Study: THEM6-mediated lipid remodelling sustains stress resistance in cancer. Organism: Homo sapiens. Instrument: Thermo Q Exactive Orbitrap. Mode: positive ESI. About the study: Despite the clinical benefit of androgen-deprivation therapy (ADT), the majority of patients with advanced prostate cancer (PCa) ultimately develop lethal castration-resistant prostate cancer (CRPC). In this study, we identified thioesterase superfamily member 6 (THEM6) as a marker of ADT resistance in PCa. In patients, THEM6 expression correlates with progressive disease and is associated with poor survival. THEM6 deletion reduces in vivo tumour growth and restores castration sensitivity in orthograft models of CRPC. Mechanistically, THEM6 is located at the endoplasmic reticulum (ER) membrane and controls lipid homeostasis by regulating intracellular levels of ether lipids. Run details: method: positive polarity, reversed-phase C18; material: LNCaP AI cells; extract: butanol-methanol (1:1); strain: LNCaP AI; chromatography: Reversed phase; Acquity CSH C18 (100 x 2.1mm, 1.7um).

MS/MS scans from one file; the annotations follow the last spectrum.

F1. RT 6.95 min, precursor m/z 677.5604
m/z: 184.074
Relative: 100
ion: [C5H15NO4P+]
F2. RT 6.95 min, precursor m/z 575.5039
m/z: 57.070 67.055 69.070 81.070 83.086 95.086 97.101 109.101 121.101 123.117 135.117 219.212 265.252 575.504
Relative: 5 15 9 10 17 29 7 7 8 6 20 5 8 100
ion: [C4H9+] [C5H7+] [C5H9+] [C6H9+] [C6H11+] [C7H11+] [C7H13+] [C8H13+] [C9H13+] [C9H15+] [C10H15+] [C16H27+] [C18H33O+] [precursor]
F3. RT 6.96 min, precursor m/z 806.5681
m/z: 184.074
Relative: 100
ion: [C5H15NO4P+]
F4. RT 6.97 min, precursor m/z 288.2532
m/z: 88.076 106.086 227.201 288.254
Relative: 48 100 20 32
ion: [C4H10NO+] [C4H12NO2+ (loss of C12H22O)] [C14H27O2+ (loss of C2H7NO)] [precursor]
F5. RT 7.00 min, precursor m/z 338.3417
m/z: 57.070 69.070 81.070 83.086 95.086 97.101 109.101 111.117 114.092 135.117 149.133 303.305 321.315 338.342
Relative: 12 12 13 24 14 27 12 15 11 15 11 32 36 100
ion: [C4H9+] [C5H9+] [C6H9+] [C6H11+] [C7H11+] [C7H13+] [C8H13+] [C8H15+] [C6H12NO+] [C10H15+] [C11H17+ (loss of C11H27NO)] [C22H39+ (loss of H2O + NH3)] [C22H41O+ (loss of NH3)] [precursor]
F6. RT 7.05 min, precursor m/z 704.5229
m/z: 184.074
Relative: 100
ion: [C5H15NO4P+]
F7. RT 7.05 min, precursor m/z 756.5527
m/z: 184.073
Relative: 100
ion: [C5H15NO4P+]
F8. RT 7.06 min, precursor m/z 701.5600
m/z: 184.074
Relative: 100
ion: [C5H15NO4P+]
F9. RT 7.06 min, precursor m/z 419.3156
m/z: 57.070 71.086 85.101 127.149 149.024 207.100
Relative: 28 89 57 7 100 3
ion: [C4H9+] [C5H11+] [C6H13+] [C9H19+] [C8H5O3+] -
F10. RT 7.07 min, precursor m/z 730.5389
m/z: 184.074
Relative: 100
ion: [C5H15NO4P+]
F11. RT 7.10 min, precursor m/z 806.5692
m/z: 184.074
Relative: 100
ion: [C5H15NO4P+]
F12. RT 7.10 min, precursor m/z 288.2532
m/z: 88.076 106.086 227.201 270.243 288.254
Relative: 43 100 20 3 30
ion: [C4H10NO+] [C4H12NO2+ (loss of C12H22O)] [C14H27O2+ (loss of C2H7NO)] [C16H32NO2+ (loss of H2O)] [precursor]
F13. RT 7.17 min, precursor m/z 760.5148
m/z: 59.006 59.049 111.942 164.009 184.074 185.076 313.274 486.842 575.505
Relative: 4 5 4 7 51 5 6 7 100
ion: - [C3H7O+] - - - - [C19H37O3+] - [C37H67O4+ (loss of C3H8NO6P)]
F14. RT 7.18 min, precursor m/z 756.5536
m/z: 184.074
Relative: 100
ion: [C5H15NO4P+]
F15. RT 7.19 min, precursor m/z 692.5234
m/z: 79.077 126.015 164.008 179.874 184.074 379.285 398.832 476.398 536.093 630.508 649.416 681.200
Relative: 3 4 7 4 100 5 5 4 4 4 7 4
ion: - - - - [C5H15NO4P+] [C23H39O4+] - - - - - -
F16. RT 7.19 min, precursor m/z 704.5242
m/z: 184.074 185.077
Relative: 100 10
ion: [C5H15NO4P+] -
F17. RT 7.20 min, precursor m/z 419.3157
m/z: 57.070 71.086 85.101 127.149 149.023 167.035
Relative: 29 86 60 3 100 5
ion: [C4H9+] [C5H11+] [C6H13+] - [C8H5O3+] [C8H7O4+]
F18. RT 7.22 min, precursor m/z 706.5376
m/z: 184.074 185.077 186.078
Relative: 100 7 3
ion: [C5H15NO4P+] - -
F19. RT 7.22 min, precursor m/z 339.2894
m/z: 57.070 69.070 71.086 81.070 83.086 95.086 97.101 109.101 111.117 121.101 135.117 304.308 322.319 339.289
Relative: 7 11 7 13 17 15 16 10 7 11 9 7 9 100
ion: [C4H9+] [C5H9+] [C5H11+] [C6H9+] [C6H11+] [C7H11+] [C7H13+] [C8H13+] [C8H15+] [C9H13+] [C10H15+] - - [precursor]
F20. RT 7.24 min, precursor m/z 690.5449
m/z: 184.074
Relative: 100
ion: [C5H15NO4P+]

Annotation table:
F1 (677.5604): sphingomyelin; SM 32:0;O2; C37H77N2O6P; [M+H]+.
F2 (575.5039): Composition C37H67O4+; not identified further. Class: Glycerolipids.
F3 (806.5681): Lipid: PC 38:6 (C46H80NO8P, [M+H]+).
F4 (288.2532): Lauryl diethanolamide, CCCCCCCCCCCC(=O)N(CCO)CCO or a close isomer (C16H33NO3, [M+H]+). Class: Fatty Acyls.
Candidates for C16H33NO3 [M+H]+, with the chance of each: 0.16 Lauryl diethanolamide, CCCCCCCCCCCC(=O)N(CCO)CCO; 0.84 something else
F5 (338.3417): C22H43NO, seen as [M+H]+: FA 22:1 amide.
F6 (704.5229): Lipid PC 30:1 (C38H74NO8P, [M+H]+); chains and positions are not fixed.
F7 (756.5527): Likely formula C42H78NO8P ([M+H]+, ion C42H79NO8P+). Class: Glycerophospholipids. (p = 0.95)
F8 (701.5600): Lipid SM 34:2;O2 (C39H77N2O6P, [M+H]+); chains and positions are not fixed.
F9 (419.3156): The ion is best explained as C26H43O4+.
F10 (730.5389): Composition C40H77NO8P+; not identified further. Class: Glycerophospholipids. (p = 0.99)
F11 (806.5692): Fragments are those of a phosphatidylcholine. Mass fits PC 38:6, C46H80NO8P, as [M+H]+.
F12 (288.2532): [M+H]+, C16H33NO3, CCCCCCCCCCCC(=O)N(CCO)CCO, Lauryl diethanolamide [level 2] The spectrum does not place double bonds or branches.
F13 (760.5148): Lipid: PS 34:2 (C40H74NO10P, [M+H]+).
F14 (756.5536): Likely formula C42H78NO8P ([M+H]+, ion C42H79NO8P+). Class: Glycerophospholipids. (p = 0.95)
F15 (692.5234): PC 29:0, C37H74NO8P, [M+H]+; phosphatidylcholine by its class-specific fragments. Only the total of carbons and double bonds is known.
F16 (704.5242): Lipid PC 30:1 (C38H74NO8P, [M+H]+); chains and positions are not fixed. (p = 0.98)
F17 (419.3157): C26H43O4+ fits the precursor and fragments; [M+H]+ of C26H42O4. Structure not assigned.
F18 (706.5376): Level 3: PC 30:0 | C38H76NO8P | [M+H]+.
F19 (339.2894): Composition C21H39O3+; not identified further. Class: Glycerolipids. (p = 1.00)
F20 (690.5449): Lipid: PC O-30:1 (C38H76NO7P, [M+H]+).
